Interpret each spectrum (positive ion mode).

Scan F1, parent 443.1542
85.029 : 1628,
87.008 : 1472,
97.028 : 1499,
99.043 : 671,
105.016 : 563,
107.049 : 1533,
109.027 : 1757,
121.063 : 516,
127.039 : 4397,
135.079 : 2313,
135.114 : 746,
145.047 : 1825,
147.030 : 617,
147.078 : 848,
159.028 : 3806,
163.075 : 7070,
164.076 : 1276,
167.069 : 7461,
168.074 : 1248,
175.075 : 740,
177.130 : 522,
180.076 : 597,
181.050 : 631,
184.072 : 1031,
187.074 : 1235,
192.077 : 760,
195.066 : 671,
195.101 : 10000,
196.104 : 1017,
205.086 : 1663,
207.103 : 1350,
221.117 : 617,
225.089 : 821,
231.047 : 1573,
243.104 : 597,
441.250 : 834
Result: Ion C20H27O11+, likely [M+H]+ of C20H26O11; structure open. Confidence 0.91. tR 272 s.
Assigned peaks: 243.104 C15H15O3+; 231.047 C9H11O7+; 225.089 C15H13O2+; 221.117 C13H17O3+; 207.103 C12H15O3+; 205.086 C12H13O3+; 195.101 C11H15O3+; 195.066 C10H11O4+; 187.074 C12H11O2+; 181.050 C9H9O4+; 175.075 C11H11O2+; 167.069 C9H11O3+; 163.075 C10H11O2+; 159.028 C6H7O5+; 147.030 C5H7O5+; 135.079 C9H11O+; 127.039 C6H7O3+; 121.063 C8H9O+; 109.027 C6H5O2+; 107.049 C7H7O+; 99.043 C5H7O2+; 97.028 C5H5O2+; 87.008 C3H3O3+; 85.029 C4H5O2+

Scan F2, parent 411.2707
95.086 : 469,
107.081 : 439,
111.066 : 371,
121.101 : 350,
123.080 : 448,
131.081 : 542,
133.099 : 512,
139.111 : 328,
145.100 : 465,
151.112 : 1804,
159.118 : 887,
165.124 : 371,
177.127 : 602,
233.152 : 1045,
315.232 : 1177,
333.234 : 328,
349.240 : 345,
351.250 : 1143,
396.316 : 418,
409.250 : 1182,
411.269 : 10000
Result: The ion is C21H40NaO6+. This ion alone may not settle the call. Confidence 0.90. tR 340 s.
Assigned peaks: 411.269 precursor; 351.250 C19H36NaO4+ (C2H4O2 lost); 233.152 C13H22NaO2+; 177.127 C12H17O+; 165.124 C9H18NaO+; 159.118 C12H15+; 151.112 C10H15O+; 139.111 C9H15O+; 123.080 C8H11O+; 121.101 C9H13+; 95.086 C7H11+

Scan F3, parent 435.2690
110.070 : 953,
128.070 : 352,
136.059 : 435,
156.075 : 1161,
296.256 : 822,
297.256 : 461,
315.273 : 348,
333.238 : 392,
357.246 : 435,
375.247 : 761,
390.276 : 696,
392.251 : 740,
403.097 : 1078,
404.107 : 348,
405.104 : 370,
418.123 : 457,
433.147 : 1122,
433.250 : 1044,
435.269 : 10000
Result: No confident match or formula. tR 355 s.

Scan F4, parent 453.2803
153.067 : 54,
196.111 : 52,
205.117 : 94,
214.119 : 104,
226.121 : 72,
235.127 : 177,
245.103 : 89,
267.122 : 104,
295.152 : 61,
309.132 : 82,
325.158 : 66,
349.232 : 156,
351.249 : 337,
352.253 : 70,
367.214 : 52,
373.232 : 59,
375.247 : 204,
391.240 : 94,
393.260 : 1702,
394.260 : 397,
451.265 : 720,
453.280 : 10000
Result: Ion C23H42NaO7+, likely [M+Na]+ of C23H42O7; structure open. Confidence 0.93. tR 320 s.
Assigned peaks: 453.280 precursor; 393.260 C21H38NaO5+ (C2H4O2 lost); 375.247 C21H36NaO4+ (C2H6O3 lost); 349.232 C19H34NaO4+; 309.132 C14H22NaO6+; 267.122 C12H20NaO5+; 245.103 C11H17O6+; 205.117 C11H18NaO2+

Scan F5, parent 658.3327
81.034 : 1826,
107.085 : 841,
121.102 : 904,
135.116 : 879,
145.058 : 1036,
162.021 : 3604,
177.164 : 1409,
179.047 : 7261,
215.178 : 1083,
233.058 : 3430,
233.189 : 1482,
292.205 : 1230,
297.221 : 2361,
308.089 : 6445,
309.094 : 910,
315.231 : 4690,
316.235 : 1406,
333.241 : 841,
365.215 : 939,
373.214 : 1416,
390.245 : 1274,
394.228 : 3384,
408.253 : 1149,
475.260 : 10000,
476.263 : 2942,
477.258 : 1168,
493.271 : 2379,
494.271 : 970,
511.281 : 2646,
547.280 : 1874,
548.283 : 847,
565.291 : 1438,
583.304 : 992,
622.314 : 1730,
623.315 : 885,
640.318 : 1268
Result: Ion C31H52N3O10S+, likely [M+H]+ of C31H51N3O10S; structure open. Class: Carboxylic acids and derivatives. Confidence 0.97. tR 349 s.
Assigned peaks: 640.318 C31H50N3O9S+ (H2O lost); 622.314 C31H48N3O8S+ (2 H2O lost); 583.304 C29H47N2O8S+ (C2H5NO2 lost); 565.291 C29H45N2O7S+ (C2H7NO3 lost); 547.280 C29H43N2O6S+; 233.189 C16H25O+; 215.178 C16H23+; 177.164 C13H21+; 162.021 C5H8NO3S+; 135.116 C10H15+; 121.102 C9H13+; 107.085 C8H11+; 81.034 C5H5O+

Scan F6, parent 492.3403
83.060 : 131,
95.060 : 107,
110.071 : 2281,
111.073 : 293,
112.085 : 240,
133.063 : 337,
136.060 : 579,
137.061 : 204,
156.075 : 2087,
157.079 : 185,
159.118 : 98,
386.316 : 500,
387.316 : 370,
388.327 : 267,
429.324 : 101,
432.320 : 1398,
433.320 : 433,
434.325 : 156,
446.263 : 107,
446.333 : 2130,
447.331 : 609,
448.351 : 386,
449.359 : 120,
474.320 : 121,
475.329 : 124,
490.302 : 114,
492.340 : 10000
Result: The ion is C27H46N3O5+. Class: Carboxylic acids and derivatives. Confidence 0.99. tR 340 s.
Assigned peaks: 492.340 precursor; 448.351 C26H46N3O3+ (CO2 lost); 446.333 C26H44N3O3+ (CH2O2 lost); 432.320 C25H42N3O3+ (C2H4O2 lost); 386.316 C24H40N3O+; 159.118 C12H15+; 156.075 C6H10N3O2+; 136.060 C4H10NO4+; 110.071 C5H8N3+; 95.060 C5H7N2+; 83.060 C4H7N2+

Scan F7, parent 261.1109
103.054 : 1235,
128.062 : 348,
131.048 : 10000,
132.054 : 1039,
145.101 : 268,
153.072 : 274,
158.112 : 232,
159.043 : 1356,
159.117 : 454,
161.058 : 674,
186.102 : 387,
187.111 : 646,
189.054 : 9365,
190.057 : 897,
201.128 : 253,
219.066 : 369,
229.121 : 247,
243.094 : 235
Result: The ion is C15H17O4+. Class: Coumarins and derivatives. Confidence 1.00. tR 317 s.
Assigned peaks: 189.054 C11H9O3+ (C4H8O lost); 187.111 C13H15O+ (C2H2O3 lost); 161.058 C10H9O2+; 159.117 C12H15+; 159.043 C10H7O2+; 131.048 C9H7O+; 103.054 C8H7+

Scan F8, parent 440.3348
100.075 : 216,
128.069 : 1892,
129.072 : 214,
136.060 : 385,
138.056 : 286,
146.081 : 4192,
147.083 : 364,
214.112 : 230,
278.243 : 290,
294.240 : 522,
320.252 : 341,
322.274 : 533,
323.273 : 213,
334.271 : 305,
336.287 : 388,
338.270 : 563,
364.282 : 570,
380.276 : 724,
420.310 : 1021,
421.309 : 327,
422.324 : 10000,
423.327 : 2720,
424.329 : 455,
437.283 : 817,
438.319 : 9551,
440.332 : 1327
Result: The ion is C25H46NO5+. Confidence 0.97. tR 358 s.
Assigned peaks: 440.332 precursor; 422.324 C25H44NO4+ (H2O lost); 380.276 C22H38NO4+ (C3H8O lost); 364.282 C22H38NO3+ (C3H8O2 lost); 338.270 C20H36NO3+; 322.274 C20H36NO2+; 294.240 C18H32NO2+; 146.081 C6H12NO3+; 128.069 C6H10NO2+

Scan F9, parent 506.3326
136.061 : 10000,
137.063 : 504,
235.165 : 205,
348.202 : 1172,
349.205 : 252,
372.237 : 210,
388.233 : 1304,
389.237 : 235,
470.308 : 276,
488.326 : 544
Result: Ion C26H44N5O5+, likely [M+H]+ of C26H43N5O5; structure open. Confidence 0.98. tR 284 s.
Possible structures for C26H43N5O5 [M+H]+ (probability): CCCCCCCCCCCCCCCC(=O)OCC1OC(n2cnc3c(N)ncnc32)C(O)C1O: 12%; CCCCCCCCCCCCCCCC(=O)C1(n2cnc3c(N)ncnc32)OC(CO)C(O)C1O: 3%; not listed: 85%
Assigned peaks: 488.326 C26H42N5O4+ (H2O lost); 388.233 C20H30N5O3+; 348.202 C17H26N5O3+

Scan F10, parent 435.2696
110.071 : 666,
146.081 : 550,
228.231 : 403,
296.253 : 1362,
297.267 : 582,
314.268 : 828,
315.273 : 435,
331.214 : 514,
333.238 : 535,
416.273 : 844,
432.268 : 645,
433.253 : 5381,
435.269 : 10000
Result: No annotation. tR 353 s.

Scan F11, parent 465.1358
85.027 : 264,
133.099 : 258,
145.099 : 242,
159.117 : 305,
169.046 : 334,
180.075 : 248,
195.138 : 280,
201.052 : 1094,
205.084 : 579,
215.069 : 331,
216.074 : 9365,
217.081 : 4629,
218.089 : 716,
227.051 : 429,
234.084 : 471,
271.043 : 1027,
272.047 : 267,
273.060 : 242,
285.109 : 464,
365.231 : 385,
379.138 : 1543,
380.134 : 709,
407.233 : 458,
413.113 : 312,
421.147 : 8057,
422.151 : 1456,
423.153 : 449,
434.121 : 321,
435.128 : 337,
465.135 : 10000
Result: Ion C20H26NaO11+, likely [M+Na]+ of C20H26O11; structure open. Confidence 0.92. tR 272 s.
Possible structures for C20H26O11 [M+Na]+ (probability): CC=Cc1cc(OC)c(OC2OC(COC(=O)CC(=O)O)C(O)C(O)C2O)c(OC)c1 (in silico): 18%; not listed: 82%
Assigned peaks: 465.135 precursor; 421.147 C19H26NaO9+ (CO2 lost); 217.081 C11H14NaO3+

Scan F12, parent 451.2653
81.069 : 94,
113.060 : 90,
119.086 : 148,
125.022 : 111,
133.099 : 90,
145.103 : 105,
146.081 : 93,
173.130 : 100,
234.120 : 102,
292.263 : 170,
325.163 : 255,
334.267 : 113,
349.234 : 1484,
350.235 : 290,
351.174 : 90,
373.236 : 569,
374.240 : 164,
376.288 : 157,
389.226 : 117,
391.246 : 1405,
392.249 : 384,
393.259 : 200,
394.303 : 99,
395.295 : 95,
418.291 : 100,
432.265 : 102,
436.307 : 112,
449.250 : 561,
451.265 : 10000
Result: Ion C23H40NaO7+, likely [M+Na]+ of C23H40O7; structure open. Confidence 0.92. tR 310 s.
Assigned peaks: 451.265 precursor; 391.246 C21H36NaO5+ (C2H4O2 lost); 389.226 C21H34NaO5+ (C2H6O2 lost); 351.174 C17H28NaO6+; 145.103 C11H13+; 119.086 C9H11+; 113.060 C6H9O2+

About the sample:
Source given for the study: food metagenome
MS platform: maXis
Sample metadata: material: avocado; method: dilution 1x
Project: GFOP - subsets - Qemistree
Keywords: food, global foodomics
